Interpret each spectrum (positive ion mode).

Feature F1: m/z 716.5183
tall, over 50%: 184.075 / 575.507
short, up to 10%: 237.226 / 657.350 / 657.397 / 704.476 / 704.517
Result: Composition C39H75NO8P+; not identified further. RT 2.5 min.
Peaks: 575.507: C37H67O4+ loss of C2H8NO4P

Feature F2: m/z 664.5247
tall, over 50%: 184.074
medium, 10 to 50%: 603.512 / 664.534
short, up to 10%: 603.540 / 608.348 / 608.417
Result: [M+H]+ of PC O-28:0, C36H74NO7P (rule-based lipid annotation). Sum composition; the individual chains are not resolved. RT 2.5 min.
Peaks: 664.534: C36H75NO7P+ precursor | 603.512: C35H72O5P+ loss of CH3NO2

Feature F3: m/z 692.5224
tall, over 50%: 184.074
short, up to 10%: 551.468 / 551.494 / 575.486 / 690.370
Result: PC 29:0, C37H74NO8P, [M+H]+; phosphatidylcholine by its class-specific fragments. RT 2.5 min.
Peaks: 551.468: C34H63O5+ loss of C3H12NO3P

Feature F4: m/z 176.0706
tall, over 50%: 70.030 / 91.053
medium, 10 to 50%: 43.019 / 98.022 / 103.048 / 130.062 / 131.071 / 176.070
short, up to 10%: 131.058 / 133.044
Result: Composition C10H10NO2+; not identified further. Possibly formed in the source. RT 2.5 min.
Peaks: 176.070: C10H10NO2+ precursor | 98.022: C4H4NO2+ loss of C6H6 | 91.053: C7H7+ loss of C3H3NO2 | 70.030: C3H4NO+ loss of C7H6O | 43.019: C2H3O+ loss of C8H7NO

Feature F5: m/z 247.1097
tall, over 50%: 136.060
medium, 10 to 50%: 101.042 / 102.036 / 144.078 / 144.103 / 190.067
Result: No confident match or formula. RT 2.6 min.

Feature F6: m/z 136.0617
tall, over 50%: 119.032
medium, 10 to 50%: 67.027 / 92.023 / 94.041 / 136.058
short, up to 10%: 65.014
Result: C5H5N5, seen as [M+H]+. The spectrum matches Adenine, n1c[nH]c2ncnc(N)c12 (MSI level 2). Possibly an in-source product of F5. RT 2.6 min.
Peaks: 94.041: C4H4N3+ loss of CH2N2 | 92.023: C4H2N3+ loss of CH4N2 | 65.014: C3HN2+ loss of C2H5N3

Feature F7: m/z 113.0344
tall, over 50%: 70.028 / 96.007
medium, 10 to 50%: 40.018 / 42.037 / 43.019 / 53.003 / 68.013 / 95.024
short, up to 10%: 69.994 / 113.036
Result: [M+H]+ of Uracil (C4H4N2O2); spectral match. O=c1cc[nH]c(=O)[nH]1. RT 2.6 min.
Peaks: 113.036: C4H5N2O2+ precursor | 96.007: C4H2NO2+ loss of NH3 | 95.024: C4H3N2O+ loss of H2O | 70.028: C3H4NO+ loss of HNCO | 68.013: C3H2NO+ loss of CH3NO | 53.003: C3HO+ loss of CH4N2O | 43.019: C2H3O+ loss of C2H2N2O | 40.018: C2H2N+ loss of C2H3NO2

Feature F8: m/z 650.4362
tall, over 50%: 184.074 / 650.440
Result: Composition C33H65NO9P+; not identified further. RT 2.6 min.

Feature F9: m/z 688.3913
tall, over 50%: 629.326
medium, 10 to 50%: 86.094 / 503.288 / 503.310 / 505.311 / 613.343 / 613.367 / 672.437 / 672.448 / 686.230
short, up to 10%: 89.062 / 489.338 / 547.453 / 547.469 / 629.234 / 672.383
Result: Composition C33H64KNO9P+; not identified further. Another ion of the same compound would help confirm this. RT 2.6 min.
Peaks: 629.326: C30H55KO9P+ loss of C3H9N | 503.288: C24H49KO6P+ loss of C9H15NO3

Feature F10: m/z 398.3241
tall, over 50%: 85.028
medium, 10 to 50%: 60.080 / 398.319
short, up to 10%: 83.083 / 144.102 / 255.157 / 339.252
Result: Lipid: CAR 16:1 (C23H43NO4, [M+H]+). RT 2.7 min.
Peaks: 339.252: C20H35O4+ loss of C3H9N | 255.157: C14H23O4+ loss of C9H21N | 144.102: C7H14NO2+ | 85.028: C4H5O2+ | 60.080: C3H10N+

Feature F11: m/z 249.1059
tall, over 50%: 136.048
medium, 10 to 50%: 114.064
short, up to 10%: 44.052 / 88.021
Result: Composition C8H14N6NaO2+; not identified further. Another ion of the same compound would help confirm this. RT 2.7 min.
Peaks: 136.048: C4H7N3NaO+ loss of C4H7N3O

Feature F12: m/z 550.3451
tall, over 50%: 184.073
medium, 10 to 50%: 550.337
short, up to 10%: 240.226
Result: Composition C27H53NO8P+; not identified further. Likely class: Glycerophospholipids. RT 2.7 min.
Peaks: 184.073: C5H15NO4P+
Candidates for C27H53NO8P [M+H]+, with the chance of each: 0.07 CCCCCCCCC=CCCCCCCCC(=O)OC(COC=O)COP(=O)(O)OCC[N+](C)(C)C | 0.06 CCCCCCCCC=CCCCCCCCC(=O)OCC(COP(=O)(O)OCC[N+](C)(C)C)OC=O | 0.87 none of these

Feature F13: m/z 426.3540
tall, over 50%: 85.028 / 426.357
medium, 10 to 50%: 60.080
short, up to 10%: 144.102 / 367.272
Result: Composition C25H48NO4+; not identified further. RT 2.8 min.
Peaks: 426.357: C25H48NO4+ precursor | 144.102: C7H14NO2+ | 85.028: C4H5O2+ | 60.080: C3H10N+

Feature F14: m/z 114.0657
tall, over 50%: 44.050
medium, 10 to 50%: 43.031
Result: Composition C4H8N3O+; not identified further. Possibly formed in the source. RT 2.8 min.
Peaks: 44.050: C2H6N+ loss of C2H2N2O

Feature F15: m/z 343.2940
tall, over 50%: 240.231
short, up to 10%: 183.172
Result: [M+H]+ of Lauramidopropyl betaine (C19H38N2O3); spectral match. CCCCCCCCCCCC(=O)NCCC[N+](C)(C)CC(=O)[O-] Branching and double-bond position are not determined by this spectrum. RT 2.8 min.
Peaks: 240.231: C15H30NO+ loss of C4H9NO2

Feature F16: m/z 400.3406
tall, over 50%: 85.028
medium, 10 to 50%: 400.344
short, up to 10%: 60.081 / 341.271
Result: Composition C23H46NO4+; not identified further. RT 2.8 min.
Peaks: 400.344: C23H46NO4+ precursor | 341.271: C20H37O4+ loss of C3H9N | 85.028: C4H5O2+ | 60.081: C3H10N+

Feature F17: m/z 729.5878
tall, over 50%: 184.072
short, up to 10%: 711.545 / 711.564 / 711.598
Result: Lipid: SM 36:2;O2 (C41H81N2O6P, [M+H]+). Only the total of carbons and double bonds is known. RT 2.9 min.
Peaks: 184.072: C5H15NO4P+

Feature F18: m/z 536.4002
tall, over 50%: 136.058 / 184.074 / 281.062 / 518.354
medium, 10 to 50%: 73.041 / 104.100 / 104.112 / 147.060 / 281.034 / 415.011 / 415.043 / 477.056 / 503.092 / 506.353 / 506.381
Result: No annotation. RT 2.9 min.

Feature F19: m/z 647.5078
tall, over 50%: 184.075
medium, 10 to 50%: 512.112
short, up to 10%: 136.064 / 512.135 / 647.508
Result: Fragments are those of a sphingomyelin. Mass fits SM 30:1;O2, C35H71N2O6P, as [M+H]+. Sum composition; the individual chains are not resolved. RT 3.0 min.

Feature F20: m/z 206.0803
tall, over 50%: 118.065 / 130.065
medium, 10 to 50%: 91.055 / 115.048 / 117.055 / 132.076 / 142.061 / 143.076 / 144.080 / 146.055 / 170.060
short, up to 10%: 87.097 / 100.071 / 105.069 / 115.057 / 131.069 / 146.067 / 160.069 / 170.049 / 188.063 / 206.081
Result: Level 3: C11H11NO3 | [M+H]+ | Indolelactic acid or isomer | O=C(O)C(O)Cc1c[nH]c2ccccc12. RT 3.0 min.
Peaks: 206.081: C11H12NO3+ precursor | 170.060: C11H8NO+ loss of 2 H2O | 144.080: C10H10N+ loss of CH2O3 | 130.065: C9H8N+ loss of C2H4O3 | 118.065: C8H8N+ loss of C3H4O3 | 117.055: C5H9O3+ loss of C6H3N

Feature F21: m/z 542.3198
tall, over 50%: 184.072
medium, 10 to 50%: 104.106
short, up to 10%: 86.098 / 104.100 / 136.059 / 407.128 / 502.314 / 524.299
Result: Composition C28H49NO7P+; not identified further. Likely class: Glycerophospholipids. RT 3.0 min.
Peaks: 184.072: C5H15NO4P+ | 136.059: C4H10NO4+ | 104.106: C5H14NO+ | 86.098: C5H12N+

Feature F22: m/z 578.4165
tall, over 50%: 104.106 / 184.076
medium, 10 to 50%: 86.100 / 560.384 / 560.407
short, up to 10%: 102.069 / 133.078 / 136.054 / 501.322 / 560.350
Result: Lipid LPC 22:1 (C30H60NO7P, [M+H]+); chains and positions are not fixed. RT 3.0 min.
Peaks: 560.407: C30H59NO6P+ loss of H2O | 184.076: C12H10NO+ | 104.106: C5H14NO+

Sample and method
Sample origin: Homo sapiens
Acquired on: ABI Sciex 6600 TripleTOF
Study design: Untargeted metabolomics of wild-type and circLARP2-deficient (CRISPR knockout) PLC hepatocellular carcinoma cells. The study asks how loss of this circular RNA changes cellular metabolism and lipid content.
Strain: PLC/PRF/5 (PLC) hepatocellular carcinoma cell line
Genotype: circLARP2 knockout
Material: Cultured cells
Sample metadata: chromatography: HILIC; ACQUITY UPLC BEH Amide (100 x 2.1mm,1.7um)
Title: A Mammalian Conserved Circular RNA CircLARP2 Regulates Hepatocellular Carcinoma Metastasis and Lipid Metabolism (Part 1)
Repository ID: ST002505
